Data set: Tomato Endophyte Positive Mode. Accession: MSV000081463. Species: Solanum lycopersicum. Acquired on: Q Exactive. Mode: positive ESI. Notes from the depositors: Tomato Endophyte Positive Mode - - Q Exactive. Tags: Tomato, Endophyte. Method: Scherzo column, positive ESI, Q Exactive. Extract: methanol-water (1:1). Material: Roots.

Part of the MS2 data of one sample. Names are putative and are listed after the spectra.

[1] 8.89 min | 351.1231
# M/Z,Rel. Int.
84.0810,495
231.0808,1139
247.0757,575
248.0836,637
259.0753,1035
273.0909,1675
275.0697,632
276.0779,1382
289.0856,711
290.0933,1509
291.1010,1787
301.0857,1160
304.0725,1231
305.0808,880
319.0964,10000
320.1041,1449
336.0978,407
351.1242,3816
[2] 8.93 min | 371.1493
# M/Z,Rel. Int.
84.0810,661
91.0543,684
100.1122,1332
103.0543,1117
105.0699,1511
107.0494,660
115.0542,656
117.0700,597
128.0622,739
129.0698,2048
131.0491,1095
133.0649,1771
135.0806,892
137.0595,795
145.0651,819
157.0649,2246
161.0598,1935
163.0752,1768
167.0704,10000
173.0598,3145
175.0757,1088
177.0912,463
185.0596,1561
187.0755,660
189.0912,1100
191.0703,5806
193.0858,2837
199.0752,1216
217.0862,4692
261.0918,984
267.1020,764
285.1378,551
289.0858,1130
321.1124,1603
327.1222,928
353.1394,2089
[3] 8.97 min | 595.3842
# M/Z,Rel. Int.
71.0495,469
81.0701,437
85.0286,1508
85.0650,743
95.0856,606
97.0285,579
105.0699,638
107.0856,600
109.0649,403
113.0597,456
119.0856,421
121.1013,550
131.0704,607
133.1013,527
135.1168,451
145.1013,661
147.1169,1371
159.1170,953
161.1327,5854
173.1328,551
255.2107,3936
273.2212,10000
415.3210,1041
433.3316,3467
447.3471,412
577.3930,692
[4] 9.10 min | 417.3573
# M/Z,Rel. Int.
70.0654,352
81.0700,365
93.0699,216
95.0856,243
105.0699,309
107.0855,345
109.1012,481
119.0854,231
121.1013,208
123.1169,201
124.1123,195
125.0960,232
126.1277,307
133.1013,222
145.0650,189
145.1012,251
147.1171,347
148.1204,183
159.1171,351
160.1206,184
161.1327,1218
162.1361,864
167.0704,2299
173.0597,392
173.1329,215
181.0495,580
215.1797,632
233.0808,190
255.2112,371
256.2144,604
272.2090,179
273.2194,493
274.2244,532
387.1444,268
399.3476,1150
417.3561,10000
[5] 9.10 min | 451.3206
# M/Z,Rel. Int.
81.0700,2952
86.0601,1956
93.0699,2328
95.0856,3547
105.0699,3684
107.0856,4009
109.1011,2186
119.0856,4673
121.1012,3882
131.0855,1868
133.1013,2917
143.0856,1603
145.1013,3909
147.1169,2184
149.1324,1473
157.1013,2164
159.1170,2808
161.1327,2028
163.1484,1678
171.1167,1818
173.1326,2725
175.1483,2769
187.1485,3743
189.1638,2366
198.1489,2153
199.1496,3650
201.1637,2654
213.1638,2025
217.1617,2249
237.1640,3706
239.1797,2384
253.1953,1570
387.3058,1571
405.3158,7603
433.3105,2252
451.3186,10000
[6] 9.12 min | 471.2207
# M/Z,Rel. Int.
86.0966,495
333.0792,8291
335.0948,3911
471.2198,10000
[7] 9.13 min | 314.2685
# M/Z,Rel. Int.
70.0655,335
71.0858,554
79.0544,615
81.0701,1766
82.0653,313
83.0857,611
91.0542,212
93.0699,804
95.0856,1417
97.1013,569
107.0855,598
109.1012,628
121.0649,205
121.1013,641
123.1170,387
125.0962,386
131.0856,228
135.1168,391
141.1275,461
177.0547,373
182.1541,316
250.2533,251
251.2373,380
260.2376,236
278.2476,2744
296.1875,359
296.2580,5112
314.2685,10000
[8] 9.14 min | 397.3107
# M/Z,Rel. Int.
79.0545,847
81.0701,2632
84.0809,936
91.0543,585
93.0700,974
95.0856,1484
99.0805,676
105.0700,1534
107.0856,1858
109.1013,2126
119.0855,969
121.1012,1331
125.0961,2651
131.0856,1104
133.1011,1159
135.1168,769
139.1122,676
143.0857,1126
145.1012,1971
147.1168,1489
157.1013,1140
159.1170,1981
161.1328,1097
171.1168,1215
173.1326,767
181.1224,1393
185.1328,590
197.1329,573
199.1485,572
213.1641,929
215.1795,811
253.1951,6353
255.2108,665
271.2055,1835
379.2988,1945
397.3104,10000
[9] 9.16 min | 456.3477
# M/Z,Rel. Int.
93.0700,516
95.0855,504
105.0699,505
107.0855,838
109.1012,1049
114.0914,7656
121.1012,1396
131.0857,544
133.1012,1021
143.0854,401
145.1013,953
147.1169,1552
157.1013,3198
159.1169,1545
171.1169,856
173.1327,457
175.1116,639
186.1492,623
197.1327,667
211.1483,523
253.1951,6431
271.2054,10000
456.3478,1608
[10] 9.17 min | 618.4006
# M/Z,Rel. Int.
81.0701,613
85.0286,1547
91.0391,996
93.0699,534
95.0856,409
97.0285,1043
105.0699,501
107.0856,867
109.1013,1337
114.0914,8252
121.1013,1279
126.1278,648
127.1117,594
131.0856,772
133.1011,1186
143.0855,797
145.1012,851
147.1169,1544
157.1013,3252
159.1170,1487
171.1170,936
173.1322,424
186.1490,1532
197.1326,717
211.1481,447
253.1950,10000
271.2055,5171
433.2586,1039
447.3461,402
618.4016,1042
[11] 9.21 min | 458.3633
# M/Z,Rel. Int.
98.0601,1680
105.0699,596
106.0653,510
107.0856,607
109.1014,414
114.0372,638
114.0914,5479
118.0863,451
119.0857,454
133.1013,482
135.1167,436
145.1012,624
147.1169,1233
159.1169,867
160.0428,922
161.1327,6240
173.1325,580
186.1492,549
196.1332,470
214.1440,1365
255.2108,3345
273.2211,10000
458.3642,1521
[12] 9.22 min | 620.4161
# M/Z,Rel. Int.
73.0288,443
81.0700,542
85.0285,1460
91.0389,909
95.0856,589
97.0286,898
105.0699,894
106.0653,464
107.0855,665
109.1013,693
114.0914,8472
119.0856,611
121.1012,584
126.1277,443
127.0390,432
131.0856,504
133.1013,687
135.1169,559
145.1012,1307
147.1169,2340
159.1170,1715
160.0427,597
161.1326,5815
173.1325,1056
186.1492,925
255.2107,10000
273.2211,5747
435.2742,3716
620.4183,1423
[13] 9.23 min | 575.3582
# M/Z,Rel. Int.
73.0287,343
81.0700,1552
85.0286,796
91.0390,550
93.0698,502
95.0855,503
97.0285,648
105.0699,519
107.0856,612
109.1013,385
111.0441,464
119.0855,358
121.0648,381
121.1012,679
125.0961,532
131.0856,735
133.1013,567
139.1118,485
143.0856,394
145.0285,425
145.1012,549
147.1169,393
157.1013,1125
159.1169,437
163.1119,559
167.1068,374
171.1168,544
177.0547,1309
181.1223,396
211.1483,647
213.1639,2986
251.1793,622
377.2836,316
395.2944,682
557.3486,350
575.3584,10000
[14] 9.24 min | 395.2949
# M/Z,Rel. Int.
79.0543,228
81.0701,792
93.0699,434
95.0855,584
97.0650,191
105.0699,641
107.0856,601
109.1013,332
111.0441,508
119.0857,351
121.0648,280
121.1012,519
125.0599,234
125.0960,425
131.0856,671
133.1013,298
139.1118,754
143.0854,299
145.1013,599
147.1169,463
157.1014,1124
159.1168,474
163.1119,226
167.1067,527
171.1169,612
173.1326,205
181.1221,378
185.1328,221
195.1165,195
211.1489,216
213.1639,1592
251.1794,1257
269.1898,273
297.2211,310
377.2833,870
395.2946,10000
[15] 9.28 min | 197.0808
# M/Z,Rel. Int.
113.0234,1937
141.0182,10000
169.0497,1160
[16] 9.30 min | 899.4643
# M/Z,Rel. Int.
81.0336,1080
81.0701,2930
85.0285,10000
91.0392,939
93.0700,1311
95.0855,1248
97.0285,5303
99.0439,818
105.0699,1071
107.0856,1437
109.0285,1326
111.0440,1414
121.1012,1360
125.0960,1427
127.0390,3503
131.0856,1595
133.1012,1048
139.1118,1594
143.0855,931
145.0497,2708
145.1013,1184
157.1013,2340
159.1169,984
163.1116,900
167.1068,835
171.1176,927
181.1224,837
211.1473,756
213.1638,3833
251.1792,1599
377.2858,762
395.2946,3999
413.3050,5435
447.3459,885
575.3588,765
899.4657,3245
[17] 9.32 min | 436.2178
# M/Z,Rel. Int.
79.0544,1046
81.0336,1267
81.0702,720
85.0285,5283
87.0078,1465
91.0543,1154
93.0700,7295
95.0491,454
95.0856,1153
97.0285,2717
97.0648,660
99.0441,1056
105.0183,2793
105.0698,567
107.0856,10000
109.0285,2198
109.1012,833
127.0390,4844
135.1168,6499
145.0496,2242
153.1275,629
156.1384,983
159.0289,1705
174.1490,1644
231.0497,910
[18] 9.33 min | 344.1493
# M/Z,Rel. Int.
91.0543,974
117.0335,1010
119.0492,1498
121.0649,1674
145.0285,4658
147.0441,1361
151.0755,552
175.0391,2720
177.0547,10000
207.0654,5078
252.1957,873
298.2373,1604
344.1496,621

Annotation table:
1 (351.1231): Composition C21H19O5+; not identified further.
Peak formulas, by exact mass: 351.1242: precursor; 320.1041: C20H16O4+•; 319.0964: C20H15O4+; 305.0808: C19H13O4+; 304.0725: C19H12O4+•; 301.0857: C20H13O3+; 291.1010: C19H15O3+; 290.0933: C19H14O3+•; 289.0856: C19H13O3+; 276.0779: C18H12O3+•; 275.0697: C18H11O3+; 273.0909: C19H13O2+; 259.0753: C18H11O2+; 247.0757: C17H11O2+; 231.0808: C17H11O+
2 (371.1493): Composition C21H23O6+; not identified further.
Peak formulas, by exact mass: 353.1394: C21H21O5+; 327.1222: C19H19O5+; 321.1124: C20H17O4+; 289.0858: C19H13O3+; 267.1020: C17H15O3+; 261.0918: C18H13O2+; 217.0862: C13H13O3+; 199.0752: C13H11O2+; 193.0858: C11H13O3+; 191.0703: C11H11O3+; 189.0912: C12H13O2+; 187.0755: C12H11O2+; 185.0596: C12H9O2+; 177.0912: C11H13O2+; 175.0757: C11H11O2+; 173.0598: C11H9O2+; 167.0704: C9H11O3+; 163.0752: C10H11O2+; 161.0598: C10H9O2+; 157.0649: C11H9O+; 145.0651: C10H9O+; 137.0595: C8H9O2+; 135.0806: C9H11O+; 133.0649: C9H9O+; 131.0491: C9H7O+; 129.0698: C10H9+; 117.0700: C9H9+; 115.0542: C9H7+; 107.0494: C7H7O+; 105.0699: C8H9+; 103.0543: C8H7+; 91.0543: C7H7+
3 (595.3842): Likely formula C33H54O9 ([M+H]+, ion C33H55O9+). Class: Steroids and steroid derivatives.
Peak formulas, by exact mass: 447.3471: C28H47O4+; 433.3316: C27H45O4+; 415.3210: C27H43O3+; 273.2212: C19H29O+; 255.2107: C19H27+; 173.1328: C13H17+; 161.1327: C12H17+; 159.1170: C12H15+; 147.1169: C11H15+; 145.1013: C11H13+; 135.1168: C10H15+; 133.1013: C10H13+; 131.0704: C6H11O3+; 121.1013: C9H13+; 119.0856: C9H11+; 113.0597: C6H9O2+; 109.0649: C7H9O+; 107.0856: C8H11+; 105.0699: C8H9+; 97.0285: C5H5O2+; 95.0856: C7H11+; 85.0650: C5H9O+; 85.0286: C4H5O2+; 81.0701: C6H9+; 71.0495: C4H7O+
4 (417.3573): Formula only (level 4): C24H48O5, [M+H]+.
Peak formulas, by exact mass: 417.3561: precursor; 399.3476: C24H47O4+; 215.1797: C16H23+; 173.1329: C13H17+; 161.1327: C12H17+; 159.1171: C12H15+; 147.1171: C11H15+; 145.1012: C11H13+; 133.1013: C10H13+; 125.0960: C8H13O+; 123.1169: C9H15+; 121.1013: C9H13+; 119.0854: C9H11+; 109.1012: C8H13+; 107.0855: C8H11+; 105.0699: C8H9+; 95.0856: C7H11+; 93.0699: C7H9+; 81.0700: C6H9+
5 (451.3206): Composition C30H43O3+; not identified further.
Peak formulas, by exact mass: 451.3186: precursor; 433.3105: C30H41O2+; 405.3158: C29H41O+; 387.3058: C29H39+; 253.1953: C19H25+; 239.1797: C18H23+; 237.1640: C18H21+; 213.1638: C16H21+; 201.1637: C15H21+; 189.1638: C14H21+; 187.1485: C14H19+; 175.1483: C13H19+; 173.1326: C13H17+; 171.1167: C13H15+; 163.1484: C12H19+; 161.1327: C12H17+; 159.1170: C12H15+; 157.1013: C12H13+; 149.1324: C11H17+; 147.1169: C11H15+; 145.1013: C11H13+; 143.0856: C11H11+; 133.1013: C10H13+; 131.0855: C10H11+; 121.1012: C9H13+; 119.0856: C9H11+; 109.1011: C8H13+; 107.0856: C8H11+; 105.0699: C8H9+; 95.0856: C7H11+; 93.0699: C7H9+; 81.0700: C6H9+
6 (471.2207): Likely formula C21H36O10 ([M+Na]+, ion C21H36NaO10+).
Peak formulas, by exact mass: 471.2198: precursor; 335.0948: C11H20NaO10+; 333.0792: C11H18NaO10+
Structure candidates for C21H36O10 [M+Na]+, most likely first: CC(C)=CCCC(C)=CCOC1OC(COC2OC(CO)C(O)C2O)C(O)C(O)C1O: 9%; Linalyl beta-vicianoside, C=CC(C)(CCC=C(C)C)OC1OC(COC2OCC(O)C(O)C2O)C(O)C(O)C1O: 6%; C=CC(C)(CCC=C(C)C)OC1OC(COC2OC(CO)C(O)C2O)C(O)C(O)C1O: 5%; C=CC(C)(CCC=C(C)C)OC1OC(COC2OCC(O)(CO)C2O)C(O)C(O)C1O: 4%; none of these: 76%
7 (314.2685): Composition C18H36NO3+; not identified further.
Peak formulas, by exact mass: 314.2685: precursor; 296.2580: C18H34NO2+; 278.2476: C18H32NO+; 260.2376: C18H30N+; 251.2373: C17H31O+; 250.2533: C17H32N+; 182.1541: C11H20NO+; 141.1275: C9H17O+; 135.1168: C10H15+; 131.0856: C10H11+; 125.0962: C8H13O+; 123.1170: C9H15+; 121.1013: C9H13+; 121.0649: C8H9O+; 109.1012: C8H13+; 107.0855: C8H11+; 97.1013: C7H13+; 95.0856: C7H11+; 93.0699: C7H9+; 91.0542: C7H7+; 83.0857: C6H11+; 82.0653: C5H8N+; 81.0701: C6H9+; 79.0544: C6H7+; 71.0858: C5H11+; 70.0655: C4H8N+
8 (397.3107): Formula only (level 4): ion C27H41O2+; adduct uncertain.
Peak formulas, by exact mass: 397.3104: precursor; 379.2988: C27H39O+; 271.2055: C19H27O+; 255.2108: C19H27+; 253.1951: C19H25+; 215.1795: C16H23+; 213.1641: C16H21+; 199.1485: C15H19+; 197.1329: C15H17+; 185.1328: C14H17+; 181.1224: C11H17O2+; 173.1326: C13H17+; 171.1168: C13H15+; 161.1328: C12H17+; 159.1170: C12H15+; 157.1013: C12H13+; 147.1168: C11H15+; 145.1012: C11H13+; 143.0857: C11H11+; 139.1122: C9H15O+; 135.1168: C10H15+; 133.1011: C10H13+; 131.0856: C10H11+; 125.0961: C8H13O+; 121.1012: C9H13+; 119.0855: C9H11+; 109.1013: C8H13+; 107.0856: C8H11+; 105.0700: C8H9+; 99.0805: C6H11O+; 95.0856: C7H11+; 93.0700: C7H9+; 91.0543: C7H7+; 81.0701: C6H9+; 79.0545: C6H7+
9 (456.3477): C29H45NO3, [M+H]+: N-Acetylsolasodine or an isomer (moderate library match). CC(=O)N1CC(C)CCC12OC1CC3C4CC=C5CC(O)CCC5(C)C4CCC3(C)C1C2C. (Steroids and steroid derivatives).
Peak formulas, by exact mass: 456.3478: precursor; 271.2054: C19H27O+; 253.1951: C19H25+; 211.1483: C16H19+; 186.1492: C10H20NO2+; 175.1116: C12H15O+; 171.1169: C13H15+; 159.1169: C12H15+; 157.1013: C12H13+; 145.1013: C11H13+; 131.0857: C10H11+; 114.0914: C6H12NO+; 109.1012: C8H13+; 107.0855: C8H11+; 105.0699: C8H9+
10 (618.4006): Likely formula C35H55NO8 ([M+H]+, ion C35H56NO8+). Class: Steroids and steroid derivatives.
Peak formulas, by exact mass: 618.4016: precursor; 447.3461: C28H47O4+; 433.2586: C25H37O6+; 271.2055: C19H27O+; 253.1950: C19H25+; 211.1481: C16H19+; 197.1326: C15H17+; 186.1490: C10H20NO2+; 173.1322: C13H17+; 171.1170: C13H15+; 159.1170: C12H15+; 157.1013: C12H13+; 147.1169: C11H15+; 145.1012: C11H13+; 143.0855: C11H11+; 133.1011: C10H13+; 131.0856: C10H11+; 127.1117: C8H15O+; 126.1278: C8H16N+; 121.1013: C9H13+; 114.0914: C6H12NO+; 109.1013: C8H13+; 107.0856: C8H11+; 105.0699: C8H9+; 97.0285: C5H5O2+; 95.0856: C7H11+; 93.0699: C7H9+; 91.0391: C3H7O3+; 85.0286: C4H5O2+; 81.0701: C6H9+
Structure candidates for C35H55NO8 [M+H]+, most likely first: CC(=O)N1CC(C)CCC12OC1CC3C4CC=C5CC(OC6OC(CO)C(O)C(O)C6O)CCC5(C)C4CCC3(C)C1C2C (in silico): 21%; none of these: 79%
11 (458.3633): Likely formula C29H47NO3 ([M+H]+, ion C29H48NO3+). Class: Steroids and steroid derivatives.
Peak formulas, by exact mass: 458.3642: precursor; 273.2211: C19H29O+; 255.2108: C19H27+; 214.1440: C11H20NO3+; 196.1332: C11H18NO2+; 186.1492: C10H20NO2+; 173.1325: C13H17+; 161.1327: C12H17+; 159.1169: C12H15+; 147.1169: C11H15+; 145.1012: C11H13+; 135.1167: C10H15+; 133.1013: C10H13+; 119.0857: C9H11+; 118.0863: C5H12NO2+; 114.0914: C6H12NO+; 109.1014: C8H13+; 107.0856: C8H11+; 106.0653: C7H8N+; 105.0699: C8H9+; 98.0601: C5H8NO+
Structure candidates for C29H47NO3 [M+H]+, most likely first: CC(=O)N1CC(C)CCC12OC1CC3C4CCC5CC(O)CCC5(C)C4CCC3(C)C1C2C: 52%; CC(=O)NCC(C)CCC1=C(C)C2C(CC3C4CCC5CC(O)CCC5(C)C4CCC32C)O1: 7%; CC(=O)OC1CCC2(C)C(CCC3C2CCC2(C)C3CC3OC4(CCC(C)CN4)C(C)C32)C1: 6%; none of these: 35%
12 (620.4161): Likely formula C35H57NO8 ([M+H]+, ion C35H58NO8+). Class: Steroids and steroid derivatives.
Peak formulas, by exact mass: 620.4183: precursor; 435.2742: C25H39O6+; 273.2211: C19H29O+; 255.2107: C19H27+; 186.1492: C10H20NO2+; 173.1325: C13H17+; 161.1326: C12H17+; 159.1170: C12H15+; 147.1169: C11H15+; 145.1012: C11H13+; 135.1169: C10H15+; 133.1013: C10H13+; 131.0856: C10H11+; 127.0390: C6H7O3+; 126.1277: C8H16N+; 121.1012: C9H13+; 119.0856: C9H11+; 114.0914: C6H12NO+; 109.1013: C8H13+; 107.0855: C8H11+; 106.0653: C7H8N+; 105.0699: C8H9+; 97.0286: C5H5O2+; 95.0856: C7H11+; 91.0389: C3H7O3+; 85.0285: C4H5O2+; 81.0700: C6H9+; 73.0288: C3H5O2+
Structure candidates for C35H57NO8 [M+H]+, most likely first: CC(=O)N1CC(C)CCC12OC1CC3C4CCC5CC(OC6OC(CO)C(O)C(O)C6O)CCC5(C)C4CCC3(C)C1C2C (in silico): 18%; none of these: 82%
13 (575.3582): Composition C33H51O8+; not identified further.
Peak formulas, by exact mass: 575.3584: precursor; 557.3486: C33H49O7+; 395.2944: C27H39O2+; 377.2836: C27H37O+; 251.1793: C19H23+; 213.1639: C16H21+; 211.1483: C16H19+; 181.1223: C11H17O2+; 177.0547: C10H9O3+; 171.1168: C13H15+; 167.1068: C10H15O2+; 163.1119: C11H15O+; 159.1169: C12H15+; 157.1013: C12H13+; 147.1169: C11H15+; 145.1012: C11H13+; 145.0285: C9H5O2+; 143.0856: C11H11+; 139.1118: C9H15O+; 133.1013: C10H13+; 131.0856: C10H11+; 125.0961: C8H13O+; 121.1012: C9H13+; 121.0648: C8H9O+; 119.0855: C9H11+; 111.0441: C6H7O2+; 109.1013: C8H13+; 107.0856: C8H11+; 105.0699: C8H9+; 97.0285: C5H5O2+; 95.0855: C7H11+; 93.0698: C7H9+; 91.0390: C3H7O3+; 85.0286: C4H5O2+; 81.0700: C6H9+; 73.0287: C3H5O2+
Structure candidates, most likely first: floribundasaponin A, CC1CCC2(OC1)OC1CC3C4CC=C5CC(OC6OC(CO)C(O)C(O)C6O)CCC5(C)C4CCC3(C)C1(O)C2C as [M+H-H2O]+: 7%; CC1=C(CCC(C)COC2OC(CO)C(O)C(O)C2O)OC2CC3C4CCC5=CC(=O)CCC5(C)C4CCC3(C)C12 as [M+H]+: 3%; CC1CCC2(OC1)OC1C=C3C4CC=C5CC(OC6OC(CO)C(O)C(O)C6O)CCC5(C)C4CCC3(C)C1C2C as [M+H]+ (in silico): 3%; none of these: 87%
14 (395.2949): Composition C27H39O2+; not identified further. May be an in-source fragment. May be an in-source fragment of 16.
Peak formulas, by exact mass: 395.2946: precursor; 377.2833: C27H37O+; 297.2211: C21H29O+; 269.1898: C19H25O+; 251.1794: C19H23+; 213.1639: C16H21+; 211.1489: C16H19+; 195.1165: C15H15+; 185.1328: C14H17+; 181.1221: C11H17O2+; 173.1326: C13H17+; 171.1169: C13H15+; 167.1067: C10H15O2+; 163.1119: C11H15O+; 159.1168: C12H15+; 157.1014: C12H13+; 147.1169: C11H15+; 145.1013: C11H13+; 143.0854: C11H11+; 139.1118: C9H15O+; 133.1013: C10H13+; 131.0856: C10H11+; 125.0960: C8H13O+; 125.0599: C7H9O2+; 121.1012: C9H13+; 121.0648: C8H9O+; 119.0857: C9H11+; 111.0441: C6H7O2+; 109.1013: C8H13+; 107.0856: C8H11+; 105.0699: C8H9+; 97.0650: C6H9O+; 95.0855: C7H11+; 93.0699: C7H9+; 81.0701: C6H9+; 79.0543: C6H7+
15 (197.0808): Likely formula C10H12O4 ([M+H]+, ion C10H13O4+). Class: Organooxygen compounds.
Peak formulas, by exact mass: 169.0497: C8H9O4+; 141.0182: C6H5O4+; 113.0234: C5H5O3+
Structure candidates for C10H12O4 [M+H]+, most likely first: CCOC1=CC(=O)C(OCC)=CC1=O: 39%; 2,6-diethoxycyclohexa-2,5-diene-1,4-dione, CCOC1=CC(=O)C=C(OCC)C1=O: 12%; 2,3-diethoxycyclohexa-2,5-diene-1,4-dione, CCOC1=C(OCC)C(=O)C=CC1=O: 7%; 4,5-diethoxycyclohexa-3,5-diene-1,2-dione, CCOC1=CC(=O)C(=O)C=C1OCC: 5%; none of these: 37%
16 (899.4643): Composition C45H71O18+; not identified further. Class: Steroids and steroid derivatives.
Peak formulas, by exact mass: 899.4657: precursor; 575.3588: C33H51O8+; 447.3459: C28H47O4+; 413.3050: C27H41O3+; 395.2946: C27H39O2+; 377.2858: C27H37O+; 251.1792: C19H23+; 213.1638: C16H21+; 211.1473: C16H19+; 181.1224: C11H17O2+; 171.1176: C13H15+; 167.1068: C10H15O2+; 163.1116: C11H15O+; 159.1169: C12H15+; 157.1013: C12H13+; 145.1013: C11H13+; 145.0497: C6H9O4+; 143.0855: C11H11+; 139.1118: C9H15O+; 133.1012: C10H13+; 131.0856: C10H11+; 127.0390: C6H7O3+; 125.0960: C8H13O+; 121.1012: C9H13+; 111.0440: C6H7O2+; 109.0285: C6H5O2+; 107.0856: C8H11+; 105.0699: C8H9+; 99.0439: C5H7O2+; 97.0285: C5H5O2+; 95.0855: C7H11+; 93.0700: C7H9+; 91.0392: C3H7O3+; 85.0285: C4H5O2+; 81.0701: C6H9+; 81.0336: C5H5O+
17 (436.2178): Likely formula C19H30O10 ([M+NH4]+, ion C19H34NO10+).
Peak formulas, by exact mass: 231.0497: C9H11O7+; 174.1490: C9H20NO2+; 159.0289: C6H7O5+; 156.1384: C9H18NO+; 153.1275: C10H17O+; 145.0496: C6H9O4+; 135.1168: C10H15+; 127.0390: C6H7O3+; 109.1012: C8H13+; 109.0285: C6H5O2+; 107.0856: C8H11+; 105.0698: C8H9+; 105.0183: C3H5O4+; 99.0441: C5H7O2+; 97.0648: C6H9O+; 97.0285: C5H5O2+; 95.0856: C7H11+; 95.0491: C6H7O+; 93.0700: C7H9+; 91.0543: C7H7+; 87.0078: C3H3O3+; 85.0285: C4H5O2+; 81.0702: C6H9+; 81.0336: C5H5O+; 79.0544: C6H7+
Structure candidates for C19H30O10 [M+NH4]+, most likely first: CC(C)C1=CC(OC2OC(COC(=O)CC(=O)O)C(O)C(O)C2O)C(C)(O)CC1: 11%; CC(C)C1=C(OC2OC(COC(=O)CC(=O)O)C(O)C(O)C2O)CC(C)(O)CC1: 4%; none of these: 85%
18 (344.1493): Composition C19H22NO5+; not identified further.
Peak formulas, by exact mass: 344.1496: precursor; 207.0654: C11H11O4+; 177.0547: C10H9O3+; 175.0391: C10H7O3+; 151.0755: C9H11O2+; 147.0441: C9H7O2+; 145.0285: C9H5O2+; 121.0649: C8H9O+; 119.0492: C8H7O+; 117.0335: C8H5O+; 91.0543: C7H7+
